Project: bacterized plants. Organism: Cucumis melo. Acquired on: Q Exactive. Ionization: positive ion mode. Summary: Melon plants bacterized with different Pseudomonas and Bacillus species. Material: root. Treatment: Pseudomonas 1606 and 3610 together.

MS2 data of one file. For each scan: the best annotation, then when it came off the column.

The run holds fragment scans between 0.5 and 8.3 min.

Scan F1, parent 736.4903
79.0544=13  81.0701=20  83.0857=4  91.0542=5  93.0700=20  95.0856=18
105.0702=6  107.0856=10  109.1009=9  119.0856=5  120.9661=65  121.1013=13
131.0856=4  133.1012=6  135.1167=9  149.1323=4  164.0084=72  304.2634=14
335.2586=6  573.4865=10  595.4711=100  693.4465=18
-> Likely formula C39H72NO8P ([M+Na]+, ion C39H72NNaO8P+). Class: Glycerophospholipids. Estimated probability 0.91. Elutes at 7.7 min.
Peak assignments: 693.4465 C37H67NaO8P+ (C2H5N lost); 335.2586 C21H35O3+; 304.2634 C20H34NO+; 164.0084 C2H8NNaO4P+; 135.1167 C10H15+; 133.1012 C10H13+; 131.0856 C10H11+; 121.1013 C9H13+; 119.0856 C9H11+; 109.1009 C8H13+; 107.0856 C8H11+; 105.0702 C8H9+; 95.0856 C7H11+; 93.0700 C7H9+; 91.0542 C7H7+; 83.0857 C6H11+; 81.0701 C6H9+; 79.0544 C6H7+

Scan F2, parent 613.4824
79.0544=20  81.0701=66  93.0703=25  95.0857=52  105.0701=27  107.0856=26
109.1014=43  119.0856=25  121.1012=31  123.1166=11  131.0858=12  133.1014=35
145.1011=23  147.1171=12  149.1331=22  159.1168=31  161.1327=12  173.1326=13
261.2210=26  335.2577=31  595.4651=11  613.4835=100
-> Likely formula C39H64O5 ([M+H]+, ion C39H65O5+). Class: Glycerolipids. Estimated probability 0.93. Elutes at 6.1 min.
Peak assignments: 613.4835 C39H65O5+ precursor; 335.2577 C21H35O3+; 261.2210 C18H29O+; 173.1326 C13H17+; 161.1327 C12H17+; 159.1168 C12H15+; 149.1331 C11H17+; 147.1171 C11H15+; 145.1011 C11H13+; 133.1014 C10H13+; 131.0858 C10H11+; 123.1166 C9H15+; 121.1012 C9H13+; 119.0856 C9H11+; 109.1014 C8H13+; 107.0856 C8H11+; 105.0701 C8H9+; 95.0857 C7H11+; 93.0703 C7H9+; 81.0701 C6H9+; 79.0544 C6H7+

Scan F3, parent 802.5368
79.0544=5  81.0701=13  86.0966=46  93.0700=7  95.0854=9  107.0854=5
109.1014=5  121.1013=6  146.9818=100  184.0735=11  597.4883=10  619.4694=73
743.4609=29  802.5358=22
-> Lipid PC 36:5 (C44H78NO8P, [M+Na]+); chains and positions are not fixed. Estimated probability 0.94. Elutes at 7.7 min.
Peak assignments: 802.5358 C44H78NNaO8P+ precursor; 743.4609 C41H69NaO8P+ (C3H9N lost); 146.9818 C2H5NaO4P+; 121.1013 C9H13+; 109.1014 C8H13+; 107.0854 C8H11+; 95.0854 C7H11+; 93.0700 C7H9+; 86.0966 C5H12N+; 81.0701 C6H9+; 79.0544 C6H7+

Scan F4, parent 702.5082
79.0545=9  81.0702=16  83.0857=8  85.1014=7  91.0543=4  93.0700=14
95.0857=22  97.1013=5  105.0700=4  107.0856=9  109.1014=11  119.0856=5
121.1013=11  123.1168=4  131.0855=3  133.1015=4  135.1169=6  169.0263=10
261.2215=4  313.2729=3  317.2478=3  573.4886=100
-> The ion is C38H73NO8P+. Class: Glycerophospholipids. Estimated probability 0.99. Elutes at 5.6 min.
Peak assignments: 573.4886 C37H65O4+; 169.0263 C4H10O5P+; 135.1169 C10H15+; 123.1168 C9H15+; 121.1013 C9H13+; 119.0856 C9H11+; 109.1014 C8H13+; 107.0856 C8H11+; 97.1013 C7H13+; 95.0857 C7H11+; 93.0700 C7H9+; 91.0543 C7H7+; 85.1014 C6H13+; 83.0857 C6H11+; 81.0702 C6H9+; 79.0545 C6H7+

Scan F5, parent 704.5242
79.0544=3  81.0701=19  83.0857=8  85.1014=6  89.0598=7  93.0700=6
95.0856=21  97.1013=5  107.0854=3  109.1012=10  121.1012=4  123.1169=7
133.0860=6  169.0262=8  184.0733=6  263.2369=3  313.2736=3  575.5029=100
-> The ion is C38H75NO8P+. Estimated probability 1.00. Elutes at 5.4 min.
Peak assignments: 575.5029 C37H67O4+; 184.0733 C5H15NO4P+; 169.0262 C4H10O5P+; 123.1169 C9H15+; 109.1012 C8H13+; 97.1013 C7H13+; 95.0856 C7H11+; 93.0700 C7H9+; 85.1014 C6H13+; 83.0857 C6H11+; 81.0701 C6H9+

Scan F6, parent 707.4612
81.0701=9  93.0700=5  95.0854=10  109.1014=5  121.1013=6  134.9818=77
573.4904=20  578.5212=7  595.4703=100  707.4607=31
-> Likely formula C38H69O8P ([M+Na]+, ion C38H69NaO8P+). Estimated probability 0.94. Elutes at 7.0 min.
Structure candidates for C38H69O8P [M+Na]+, most likely first: CCC=CCC=CCC=CCCCCCCCC(=O)OC(COC(=O)CCCCCCCCCCCCCCC)COP(=O)(O)OC, p=0.30; CCC=CCC=CCC=CCCCCCCCC(=O)OCC(COP(=O)(O)OC)OC(=O)CCCCCCCCCCCCCCC (in silico), p=0.04; CCCCC=CCC=CCCCCCCCC(=O)OC(COC(=O)CCCCCCCC=CCCCCCCC)COP(=O)(O)OC, p=0.03; other, p=0.63
Peak assignments: 707.4607 C38H69NaO8P+ precursor; 573.4904 C37H65O4+; 134.9818 CH5NaO4P+; 121.1013 C9H13+; 109.1014 C8H13+; 95.0854 C7H11+; 93.0700 C7H9+; 81.0701 C6H9+

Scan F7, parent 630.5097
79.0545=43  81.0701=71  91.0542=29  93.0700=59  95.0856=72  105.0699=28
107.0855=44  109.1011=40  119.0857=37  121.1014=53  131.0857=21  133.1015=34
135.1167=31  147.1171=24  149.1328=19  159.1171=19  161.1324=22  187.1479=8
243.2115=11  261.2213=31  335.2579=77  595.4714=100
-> Fragments are those of a diacylglycerol. Mass fits DG 18:3_18:3, C39H64O5, as [M+NH4]+. Elutes at 6.5 min.
Peak assignments: 595.4714 C39H63O4+ (H2O + NH3 lost); 335.2579 C21H35O3+; 261.2213 C18H29O+; 243.2115 C18H27+; 187.1479 C14H19+; 161.1324 C12H17+; 159.1171 C12H15+; 149.1328 C11H17+; 147.1171 C11H15+; 135.1167 C10H15+; 133.1015 C10H13+; 131.0857 C10H11+; 121.1014 C9H13+; 119.0857 C9H11+; 109.1011 C8H13+; 107.0855 C8H11+; 105.0699 C8H9+; 95.0856 C7H11+; 93.0700 C7H9+; 91.0542 C7H7+; 81.0701 C6H9+; 79.0545 C6H7+

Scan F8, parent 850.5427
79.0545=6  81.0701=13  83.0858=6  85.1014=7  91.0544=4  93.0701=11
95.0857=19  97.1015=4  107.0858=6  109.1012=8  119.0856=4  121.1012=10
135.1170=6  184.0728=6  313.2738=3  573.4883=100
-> [M+NH4]+ of PI 34:3, C43H77O13P (rule-based lipid annotation). Elutes at 5.3 min.
Peak assignments: 573.4883 C37H65O4+; 135.1170 C10H15+; 121.1012 C9H13+; 119.0856 C9H11+; 109.1012 C8H13+; 107.0858 C8H11+; 97.1015 C7H13+; 95.0857 C7H11+; 93.0701 C7H9+; 85.1014 C6H13+; 83.0858 C6H11+; 81.0701 C6H9+; 79.0545 C6H7+

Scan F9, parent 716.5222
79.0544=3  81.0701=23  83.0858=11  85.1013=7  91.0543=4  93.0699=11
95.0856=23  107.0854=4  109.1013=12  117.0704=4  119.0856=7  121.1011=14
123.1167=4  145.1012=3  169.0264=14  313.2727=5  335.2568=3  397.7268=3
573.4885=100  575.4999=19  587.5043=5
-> The ion is C39H75NO8P+. Estimated probability 1.00. Elutes at 5.8 min.
Peak assignments: 587.5043 C38H67O4+; 573.4885 C37H65O4+; 313.2727 C19H37O3+; 169.0264 C4H10O5P+; 121.1011 C9H13+; 119.0856 C9H11+; 109.1013 C8H13+; 107.0854 C8H11+; 95.0856 C7H11+; 93.0699 C7H9+; 91.0543 C7H7+; 85.1013 C6H13+; 83.0858 C6H11+; 81.0701 C6H9+

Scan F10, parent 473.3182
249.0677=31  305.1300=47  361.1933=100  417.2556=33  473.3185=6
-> Likely formula C29H45O3P ([M+H]+, ion C29H46O3P+). Estimated probability 0.93. Elutes at 6.0 min.
Structure candidates for C29H45O3P [M+H]+, most likely first: CC(C)(C)c1ccc(OP(C)(=O)Oc2ccc(C(C)(C)C)cc2C(C)(C)C)c(C(C)(C)C)c1, p=0.25; bis(2,4-ditert-butylphenyl) methyl phosphite, COP(Oc1ccc(C(C)(C)C)cc1C(C)(C)C)Oc1ccc(C(C)(C)C)cc1C(C)(C)C, p=0.14; Cc1cc(C(C)(C)C)c(OP(O)Oc2ccc(C(C)(C)C)cc2C(C)(C)C)c(C(C)(C)C)c1, p=0.11; other, p=0.50
Peak assignments: 473.3185 C29H46O3P+ precursor; 417.2556 C25H38O3P+ (C4H8 lost); 361.1933 C21H30O3P+; 305.1300 C17H22O3P+; 249.0677 C13H14O3P+

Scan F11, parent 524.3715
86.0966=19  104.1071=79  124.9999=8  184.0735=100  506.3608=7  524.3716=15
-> Fragments are those of a lysophosphatidylcholine. Mass fits LPC 18:0, C26H54NO7P, as [M+H]+. Elutes at 5.4 min.
Peak assignments: 524.3716 C26H55NO7P+ precursor; 506.3608 C26H53NO6P+ (H2O lost); 184.0735 C5H15NO4P+; 124.9999 C2H6O4P+; 104.1071 C5H14NO+; 86.0966 C5H12N+

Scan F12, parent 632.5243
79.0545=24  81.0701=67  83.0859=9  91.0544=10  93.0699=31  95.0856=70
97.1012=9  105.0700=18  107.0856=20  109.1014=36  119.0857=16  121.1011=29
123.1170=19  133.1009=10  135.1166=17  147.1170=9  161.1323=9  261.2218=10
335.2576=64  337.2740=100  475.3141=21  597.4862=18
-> Fragments are those of a diacylglycerol. Mass fits DG 18:2_18:3, C39H66O5, as [M+NH4]+. Double-bond positions are not determined. Elutes at 6.9 min.
Peak assignments: 597.4862 C39H65O4+ (H2O + NH3 lost); 337.2740 C21H37O3+; 335.2576 C21H35O3+; 261.2218 C18H29O+; 161.1323 C12H17+; 147.1170 C11H15+; 135.1166 C10H15+; 133.1009 C10H13+; 123.1170 C9H15+; 121.1011 C9H13+; 119.0857 C9H11+; 109.1014 C8H13+; 107.0856 C8H11+; 105.0700 C8H9+; 97.1012 C7H13+; 95.0856 C7H11+; 93.0699 C7H9+; 91.0544 C7H7+; 83.0859 C6H11+; 81.0701 C6H9+; 79.0545 C6H7+

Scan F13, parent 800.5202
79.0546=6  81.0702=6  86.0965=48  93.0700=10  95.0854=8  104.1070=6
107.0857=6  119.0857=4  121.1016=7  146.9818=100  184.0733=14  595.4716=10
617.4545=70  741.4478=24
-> Likely formula C44H76NO8P ([M+Na]+, ion C44H76NNaO8P+). Class: Glycerophospholipids. Estimated probability 0.95. Elutes at 5.3 min.
Peak assignments: 741.4478 C41H67NaO8P+ (C3H9N lost); 146.9818 C2H5NaO4P+; 121.1016 C9H13+; 119.0857 C9H11+; 107.0857 C8H11+; 104.1070 C5H14NO+; 95.0854 C7H11+; 93.0700 C7H9+; 86.0965 C5H12N+; 81.0702 C6H9+; 79.0546 C6H7+

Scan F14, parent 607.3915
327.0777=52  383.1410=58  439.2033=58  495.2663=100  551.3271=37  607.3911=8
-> Likely formula C38H55O4P ([M+H]+, ion C38H56O4P+). Class: Organic phosphoric acids and derivatives. Estimated probability 0.97. Elutes at 6.7 min.
Structure candidates for C38H55O4P [M+H]+, most likely first: CC(C)(C)c1ccc(OP(=O)(Oc2ccc(C(C)(C)C)cc2C(C)(C)C)Oc2ccc(C(C)(C)C)cc2C(C)(C)C)cc1 (in silico), p=0.15; (2-tert-butylphenyl) bis(2,4-ditert-butylphenyl) phosphate, CC(C)(C)c1ccc(OP(=O)(Oc2ccccc2C(C)(C)C)Oc2ccc(C(C)(C)C)cc2C(C)(C)C)c(C(C)(C)C)c1, p=0.14; other, p=0.71
Peak assignments: 607.3911 C38H56O4P+ precursor; 551.3271 C34H48O4P+ (C4H8 lost); 495.2663 C30H40O4P+; 439.2033 C26H32O4P+; 383.1410 C22H24O4P+; 327.0777 C18H16O4P+

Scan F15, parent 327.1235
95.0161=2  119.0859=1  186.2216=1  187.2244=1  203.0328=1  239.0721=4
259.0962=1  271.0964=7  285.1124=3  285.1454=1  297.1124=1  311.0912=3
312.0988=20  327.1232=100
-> The ion is C19H19O5+. Estimated probability 0.99. Elutes at 5.4 min.
Peak assignments: 327.1232 C19H19O5+ precursor; 312.0988 C18H16O5+•; 311.0912 C18H15O5+ (CH4 lost); 297.1124 C18H17O4+ (CH2O lost); 285.1124 C17H17O4+ (C2H2O lost); 271.0964 C16H15O4+ (C3H4O lost); 259.0962 C15H15O4+ (C4H4O lost)

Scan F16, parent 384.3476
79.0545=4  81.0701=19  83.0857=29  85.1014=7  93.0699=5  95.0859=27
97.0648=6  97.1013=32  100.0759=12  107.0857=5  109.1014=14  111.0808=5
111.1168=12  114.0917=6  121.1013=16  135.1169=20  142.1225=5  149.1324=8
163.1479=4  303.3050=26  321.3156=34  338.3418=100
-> Likely formula C23H45NO3 ([M+H]+, ion C23H46NO3+). Estimated probability 0.97. Elutes at 5.8 min.
Structure candidates for C23H45NO3 [M+H]+, most likely first: 23-amino-23-oxotricosanoic acid, NC(=O)CCCCCCCCCCCCCCCCCCCCCC(=O)O, p=0.14; other, p=0.86
Peak assignments: 338.3418 C22H44NO+ (CH2O2 lost); 321.3156 C22H41O+ (CH5NO2 lost); 303.3050 C22H39+ (CH7NO3 lost); 163.1479 C12H19+; 149.1324 C11H17+; 142.1225 C8H16NO+; 135.1169 C10H15+; 121.1013 C9H13+; 114.0917 C6H12NO+; 111.1168 C8H15+; 111.0808 C7H11O+; 109.1014 C8H13+; 107.0857 C8H11+; 100.0759 C5H10NO+; 97.1013 C7H13+; 97.0648 C6H9O+; 95.0859 C7H11+; 93.0699 C7H9+; 85.1014 C6H13+; 83.0857 C6H11+; 81.0701 C6H9+; 79.0545 C6H7+

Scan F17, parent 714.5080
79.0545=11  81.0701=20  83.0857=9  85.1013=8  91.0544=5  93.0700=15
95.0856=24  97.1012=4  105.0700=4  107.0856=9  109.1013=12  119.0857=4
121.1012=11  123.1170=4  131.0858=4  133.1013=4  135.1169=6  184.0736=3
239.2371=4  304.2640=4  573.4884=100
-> Level 3: PE 34:3 | C39H72NO8P | [M+H]+. Elutes at 5.5 min.
Peak assignments: 573.4884 C37H65O4+; 304.2640 C20H34NO+; 135.1169 C10H15+; 133.1013 C10H13+; 123.1170 C9H15+; 121.1012 C9H13+; 119.0857 C9H11+; 109.1013 C8H13+; 107.0856 C8H11+; 97.1012 C7H13+; 95.0856 C7H11+; 93.0700 C7H9+; 91.0544 C7H7+; 85.1013 C6H13+; 83.0857 C6H11+; 81.0701 C6H9+; 79.0545 C6H7+

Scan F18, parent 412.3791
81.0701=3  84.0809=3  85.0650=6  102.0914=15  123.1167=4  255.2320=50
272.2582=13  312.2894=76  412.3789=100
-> Likely formula C25H49NO3 ([M+H]+, ion C25H50NO3+). Estimated probability 0.90. Elutes at 5.3 min.
Structure candidates for C25H49NO3 [M+H]+, most likely first: CCCCCCCCCCCCCC(=O)OCCN1C(C)(C)CC(O)CC1(C)C (in silico), p=0.18; other, p=0.82
Peak assignments: 412.3789 C25H50NO3+ precursor; 312.2894 C19H38NO2+; 272.2582 C16H34NO2+; 255.2320 C16H31O2+; 123.1167 C9H15+; 102.0914 C5H12NO+; 85.0650 C5H9O+; 84.0809 C5H10N+

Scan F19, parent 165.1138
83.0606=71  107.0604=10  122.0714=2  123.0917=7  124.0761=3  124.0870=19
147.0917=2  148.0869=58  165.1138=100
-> The ion is C8H13N4+. Estimated probability 1.00. Elutes at 7.7 min.
Peak assignments: 165.1138 C8H13N4+ precursor; 148.0869 C8H10N3+ (NH3 lost); 124.0870 C6H10N3+ (C2H3N lost); 123.0917 C7H11N2+ (CH2N2 lost); 107.0604 C6H7N2+ (C2H6N2 lost); 83.0606 C4H7N2+ (C4H6N2 lost)
